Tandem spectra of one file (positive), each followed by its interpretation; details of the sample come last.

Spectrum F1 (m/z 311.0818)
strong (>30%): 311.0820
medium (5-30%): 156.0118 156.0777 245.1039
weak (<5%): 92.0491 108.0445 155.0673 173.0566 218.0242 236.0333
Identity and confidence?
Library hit: Sulfadimethoxine; C12H14N4O4S; [M+H]+; COc1cc(NS(=O)(=O)c2ccc(N)cc2)nc(OC)n1. The spectrum does not separate it from Sulfadoxine (COc1ncnc(NS(=O)(=O)c2ccc(N)cc2)c1OC). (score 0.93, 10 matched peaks). Retention 4.9 min.
Fragment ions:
- 92.0491 C6H6N+
- 108.0445 C6H6NO+
- 156.0118 C6H6NO2S+
- 156.0777 C6H10N3O2+
- 173.0566 C6H9N2O4+
- 218.0242 C6H8N3O4S+ (loss of C6H7N)
- 245.1039 C12H13N4O2+ (loss of H2O2S)
- 311.0820 C12H15N4O4S+ precursor

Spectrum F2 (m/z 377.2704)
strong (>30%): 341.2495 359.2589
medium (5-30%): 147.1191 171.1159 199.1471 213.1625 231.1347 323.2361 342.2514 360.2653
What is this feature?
Ion formula C23H37O4+; adduct and structure open. Retention 6.1 min.
Fragment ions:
- 171.1159 C13H15+
- 199.1471 C15H19+
- 213.1625 C16H21+
- 323.2361 C23H31O+ (loss of 3 H2O)
- 341.2495 C23H33O2+ (loss of 2 H2O)
- 359.2589 C23H35O3+ (loss of H2O)

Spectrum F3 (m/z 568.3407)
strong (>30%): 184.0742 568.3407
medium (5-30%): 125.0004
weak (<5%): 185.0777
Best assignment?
Ion formula C30H51NO7P+; adduct and structure open. Retention 7.9 min.
Fragment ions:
- 125.0004 C2H6O4P+
- 184.0742 C5H15NO4P+
- 568.3407 C30H51NO7P+ precursor

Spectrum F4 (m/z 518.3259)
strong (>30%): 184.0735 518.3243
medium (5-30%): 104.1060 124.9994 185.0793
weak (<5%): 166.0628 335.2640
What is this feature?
lysophosphatidylcholine; LPC 18:3; C26H48NO7P; [M+H]+. Retention 7.6 min.
Fragment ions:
- 104.1060 C5H14NO+
- 124.9994 C2H6O4P+
- 166.0628 C5H13NO3P+
- 184.0735 C5H15NO4P+
- 518.3243 C26H49NO7P+ precursor

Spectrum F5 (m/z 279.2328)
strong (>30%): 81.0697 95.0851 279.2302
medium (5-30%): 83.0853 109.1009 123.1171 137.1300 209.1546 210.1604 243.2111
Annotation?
Ion formula C18H31O2+; adduct and structure open. Retention 8.2 min.
Fragment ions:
- 81.0697 C6H9+
- 83.0853 C6H11+
- 95.0851 C7H11+
- 109.1009 C8H13+
- 123.1171 C9H15+
- 209.1546 C13H21O2+ (loss of C5H10)
- 243.2111 C18H27+ (loss of 2 H2O)
- 279.2302 C18H31O2+ precursor

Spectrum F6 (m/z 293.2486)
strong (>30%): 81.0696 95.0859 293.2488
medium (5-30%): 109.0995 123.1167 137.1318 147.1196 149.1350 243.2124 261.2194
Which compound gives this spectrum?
Ion formula C19H33O2+; adduct and structure open. Retention 9.5 min.
Fragment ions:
- 81.0696 C6H9+
- 95.0859 C7H11+
- 123.1167 C9H15+
- 137.1318 C10H17+
- 243.2124 C18H27+ (loss of CH6O2)
- 293.2488 C19H33O2+ precursor

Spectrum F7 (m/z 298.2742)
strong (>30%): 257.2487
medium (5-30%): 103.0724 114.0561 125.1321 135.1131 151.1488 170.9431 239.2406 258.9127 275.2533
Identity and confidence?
Ion formula C18H36NO2+; adduct and structure open. Retention 10.7 min.
Fragment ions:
- 114.0561 C5H8NO2+
- 125.1321 C9H17+
- 151.1488 C11H19+
- 257.2487 C16H33O2+ (loss of C2H3N)

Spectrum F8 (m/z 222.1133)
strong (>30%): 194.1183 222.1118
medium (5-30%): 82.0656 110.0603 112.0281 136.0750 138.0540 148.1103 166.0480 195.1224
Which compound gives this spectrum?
Likely formula C12H15NO3 ([M+H]+, ion C12H16NO3+). Retention 5.9 min.
Fragment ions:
- 82.0656 C5H8N+
- 110.0603 C6H8NO+
- 136.0750 C8H10NO+ (loss of C4H6O2)
- 138.0540 C7H8NO2+ (loss of C5H8O)
- 194.1183 C11H16NO2+ (loss of CO)
- 222.1118 C12H16NO3+ precursor
Chance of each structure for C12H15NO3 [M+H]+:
- CCC(C)C1C(=O)OCc2ccc(C=O)n21 (29%)
- CC(C)CC1C(=O)OCc2ccc(C=O)n21 (15%)
- none of these (56%)

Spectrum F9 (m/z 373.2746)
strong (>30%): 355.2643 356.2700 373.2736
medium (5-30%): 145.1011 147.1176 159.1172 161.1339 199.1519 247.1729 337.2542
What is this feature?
Ion formula C24H37O3+; adduct and structure open. Class: Steroids and steroid derivatives. Retention 6.0 min.
Fragment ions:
- 145.1011 C11H13+
- 147.1176 C11H15+
- 159.1172 C12H15+
- 161.1339 C12H17+
- 337.2542 C24H33O+ (loss of 2 H2O)
- 355.2643 C24H35O2+ (loss of H2O)
- 373.2736 C24H37O3+ precursor

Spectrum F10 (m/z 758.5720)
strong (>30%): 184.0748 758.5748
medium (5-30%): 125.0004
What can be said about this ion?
PC 34:2, C42H80NO8P, [M+H]+; phosphatidylcholine by its class-specific fragments. Retention 10.9 min.
Fragment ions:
- 125.0004 C2H6O4P+
- 758.5748 C42H81NO8P+ precursor

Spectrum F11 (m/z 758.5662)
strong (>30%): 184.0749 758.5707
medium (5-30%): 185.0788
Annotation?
phosphatidylcholine; PC 34:2; C42H80NO8P; [M+H]+. Retention 10.9 min.

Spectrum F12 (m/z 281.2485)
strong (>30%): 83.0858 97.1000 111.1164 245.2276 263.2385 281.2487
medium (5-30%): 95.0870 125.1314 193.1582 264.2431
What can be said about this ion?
Ion formula C18H33O2+; adduct and structure open. Class: Fatty Acyls. Possibly formed in the source. Retention 10.2 min.
Fragment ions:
- 83.0858 C6H11+
- 95.0870 C7H11+
- 111.1164 C8H15+
- 125.1314 C9H17+
- 193.1582 C13H21O+ (loss of C5H12O)
- 245.2276 C18H29+ (loss of 2 H2O)
- 263.2385 C18H31O+ (loss of H2O)
- 281.2487 C18H33O2+ precursor

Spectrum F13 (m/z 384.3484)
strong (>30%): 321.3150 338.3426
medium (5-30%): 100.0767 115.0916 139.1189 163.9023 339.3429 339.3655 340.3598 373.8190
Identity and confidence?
Ion formula C23H46NO3+; adduct and structure open. Retention 10.8 min.
Fragment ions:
- 100.0767 C5H10NO+
- 321.3150 C22H41O+ (loss of CH5NO2)
- 338.3426 C22H44NO+ (loss of CH2O2)
- 340.3598 C22H46NO+ (loss of CO2)

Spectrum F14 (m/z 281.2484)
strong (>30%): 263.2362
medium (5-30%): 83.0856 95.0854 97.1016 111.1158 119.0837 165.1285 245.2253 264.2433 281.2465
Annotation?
Ion formula C18H33O2+; adduct and structure open. Class: Fatty Acyls. Possibly formed in the source. Retention 10.2 min.
Fragment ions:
- 83.0856 C6H11+
- 95.0854 C7H11+
- 97.1016 C7H13+
- 111.1158 C8H15+
- 165.1285 C11H17O+
- 245.2253 C18H29+ (loss of 2 H2O)
- 263.2362 C18H31O+ (loss of H2O)
- 281.2465 C18H33O2+ precursor

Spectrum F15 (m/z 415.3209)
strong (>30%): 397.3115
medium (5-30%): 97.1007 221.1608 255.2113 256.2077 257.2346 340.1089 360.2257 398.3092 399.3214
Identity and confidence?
Ion formula C27H43O3+; adduct and structure open. Retention 6.8 min.
Fragment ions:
- 97.1007 C7H13+
- 255.2113 C19H27+
- 397.3115 C27H41O2+ (loss of H2O)

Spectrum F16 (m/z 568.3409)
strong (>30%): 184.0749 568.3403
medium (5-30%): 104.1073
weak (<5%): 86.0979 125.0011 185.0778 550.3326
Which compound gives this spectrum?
Lipid: LPC 22:6 (C30H50NO7P, [M+H]+). Double-bond position and branching are not determined. Retention 8.0 min.
Fragment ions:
- 104.1073 C5H14NO+
- 125.0011 C2H6O4P+
- 550.3326 C30H49NO6P+ (loss of H2O)
- 568.3403 C30H51NO7P+ precursor

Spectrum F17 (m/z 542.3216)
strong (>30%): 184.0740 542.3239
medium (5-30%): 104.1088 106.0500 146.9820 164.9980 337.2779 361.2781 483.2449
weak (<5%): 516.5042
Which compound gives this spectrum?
Ion formula C26H50NNaO7P+; adduct and structure open. Another ion of the same compound would help confirm this. Retention 7.9 min.
Fragment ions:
- 106.0500 C3H8NO3+
- 146.9820 C2H5NaO4P+
- 542.3239 C26H50NNaO7P+ precursor

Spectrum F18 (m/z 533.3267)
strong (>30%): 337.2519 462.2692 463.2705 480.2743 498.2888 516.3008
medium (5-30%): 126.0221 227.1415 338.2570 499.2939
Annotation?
Formula C26H45NO7S, ion [M+NH4]+. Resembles Taurocholic acid (CC(CCC(=O)NCCS(=O)(=O)O)C1CCC2C3C(O)CC4CC(O)CCC4(C)C3CC(O)C12C) but not peak for peak; possibly an isomer. Retention 5.5 min.
Fragment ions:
- 126.0221 C2H8NO3S+
- 462.2692 C26H40NO4S+ (loss of H9NO3)
- 498.2888 C26H44NO6S+ (loss of H2O + NH3)
- 516.3008 C26H46NO7S+ (loss of NH3)

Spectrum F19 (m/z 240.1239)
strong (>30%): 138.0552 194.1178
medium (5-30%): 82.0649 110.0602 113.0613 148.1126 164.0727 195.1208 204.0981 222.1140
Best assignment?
Likely formula C12H17NO4 ([M+H]+, ion C12H18NO4+). Retention 4.8 min.
Fragment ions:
- 82.0649 C5H8N+
- 110.0602 C6H8NO+
- 138.0552 C7H8NO2+
- 148.1126 C10H14N+ (loss of C2H4O4)
- 194.1178 C11H16NO2+ (loss of CH2O2)
- 222.1140 C12H16NO3+ (loss of H2O)

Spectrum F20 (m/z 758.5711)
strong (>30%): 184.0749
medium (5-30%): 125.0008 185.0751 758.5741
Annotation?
Lipid: PC 34:2 (C42H80NO8P, [M+H]+). Retention 10.7 min.
Fragment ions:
- 125.0008 C2H6O4P+
- 758.5741 C42H81NO8P+ precursor

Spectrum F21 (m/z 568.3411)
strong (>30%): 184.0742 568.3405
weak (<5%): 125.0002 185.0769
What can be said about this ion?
Ion formula C30H51NO7P+; adduct and structure open. Retention 7.9 min.
Fragment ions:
- 125.0002 C2H6O4P+
- 184.0742 C5H15NO4P+
- 568.3405 C30H51NO7P+ precursor

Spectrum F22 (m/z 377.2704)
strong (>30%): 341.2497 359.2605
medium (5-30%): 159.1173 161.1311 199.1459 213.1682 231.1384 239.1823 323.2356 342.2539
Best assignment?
Ion formula C23H37O4+; adduct and structure open. Retention 6.1 min.
Fragment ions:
- 159.1173 C12H15+
- 231.1384 C15H19O2+
- 323.2356 C23H31O+ (loss of 3 H2O)
- 341.2497 C23H33O2+ (loss of 2 H2O)
- 359.2605 C23H35O3+ (loss of H2O)

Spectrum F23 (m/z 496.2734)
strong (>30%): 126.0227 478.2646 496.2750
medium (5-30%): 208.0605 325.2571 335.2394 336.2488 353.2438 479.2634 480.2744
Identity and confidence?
Ion formula C26H42NO6S+; adduct and structure open. Retention 5.2 min.
Fragment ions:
- 126.0227 C2H8NO3S+
- 208.0605 C10H10NO4+
- 325.2571 C20H37OS+
- 478.2646 C26H40NO5S+ (loss of H2O)
- 496.2750 C26H42NO6S+ precursor

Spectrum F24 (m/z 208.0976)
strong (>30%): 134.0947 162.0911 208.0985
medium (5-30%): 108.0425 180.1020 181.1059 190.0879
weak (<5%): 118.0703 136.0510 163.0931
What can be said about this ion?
Ion formula C11H14NO3+; adduct and structure open. Retention 5.0 min.
Fragment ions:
- 162.0911 C10H12NO+ (loss of CH2O2)
- 180.1020 C10H14NO2+ (loss of CO)
- 190.0879 C11H12NO2+ (loss of H2O)
- 208.0985 C11H14NO3+ precursor
Chance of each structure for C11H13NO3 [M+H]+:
- CC(C)C1C(=O)OCc2ccc(C=O)n21 (18%)
- none of these (82%)

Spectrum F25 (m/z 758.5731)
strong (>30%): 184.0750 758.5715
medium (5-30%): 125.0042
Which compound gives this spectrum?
PC 34:2, C42H80NO8P, [M+H]+; phosphatidylcholine by its class-specific fragments. Retention 10.9 min.

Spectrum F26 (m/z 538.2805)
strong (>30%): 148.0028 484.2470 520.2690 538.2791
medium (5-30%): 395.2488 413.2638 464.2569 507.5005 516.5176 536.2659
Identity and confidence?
Ion formula C26H45NNaO7S+; adduct and structure open. Retention 5.7 min.
Fragment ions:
- 395.2488 C19H39O6S+
- 413.2638 C24H38NaO4+
- 520.2690 C26H43NNaO6S+ (loss of H2O)
- 538.2791 C26H45NNaO7S+ precursor

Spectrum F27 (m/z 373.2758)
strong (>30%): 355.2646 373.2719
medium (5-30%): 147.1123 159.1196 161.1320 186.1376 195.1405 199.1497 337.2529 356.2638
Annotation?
Ion formula C24H37O3+; adduct and structure open. Retention 6.0 min.
Fragment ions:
- 161.1320 C12H17+
- 199.1497 C15H19+
- 337.2529 C24H33O+ (loss of 2 H2O)
- 355.2646 C24H35O2+ (loss of H2O)
- 373.2719 C24H37O3+ precursor

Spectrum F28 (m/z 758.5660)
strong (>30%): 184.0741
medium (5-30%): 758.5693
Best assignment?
Level 3: PC 34:2 | C42H80NO8P | [M+H]+. Retention 10.7 min.
Fragment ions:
- 184.0741 C5H15NO4P+
- 758.5693 C42H81NO8P+ precursor

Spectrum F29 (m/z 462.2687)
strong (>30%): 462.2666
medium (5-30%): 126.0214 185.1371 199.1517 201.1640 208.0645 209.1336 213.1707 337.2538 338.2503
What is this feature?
Ion formula probably C26H40NO4S+. Possibly formed in the source. Retention 5.5 min.
Fragment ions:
- 126.0214 C2H8NO3S+
- 185.1371 C11H21S+
- 199.1517 C12H23S+
- 201.1640 C15H21+
- 208.0645 C7H14NO4S+
- 209.1336 C16H17+
- 337.2538 C24H33O+
- 462.2666 C26H40NO4S+ precursor

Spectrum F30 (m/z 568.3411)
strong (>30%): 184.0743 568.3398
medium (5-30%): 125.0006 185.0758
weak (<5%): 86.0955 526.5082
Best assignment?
Level 3: LPC 22:6 | C30H50NO7P | [M+H]+. Double-bond position and branching are not determined. Retention 7.9 min.
Fragment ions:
- 86.0955 C5H12N+
- 125.0006 C2H6O4P+
- 184.0743 C5H15NO4P+
- 568.3398 C30H51NO7P+ precursor

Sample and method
Organism or sample type: Mus musculus
Instrument: maXis
Preparation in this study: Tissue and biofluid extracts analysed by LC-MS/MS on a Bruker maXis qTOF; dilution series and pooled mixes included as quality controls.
Sample metadata: material: liver; treatment: saline, no Streptococcus
Project: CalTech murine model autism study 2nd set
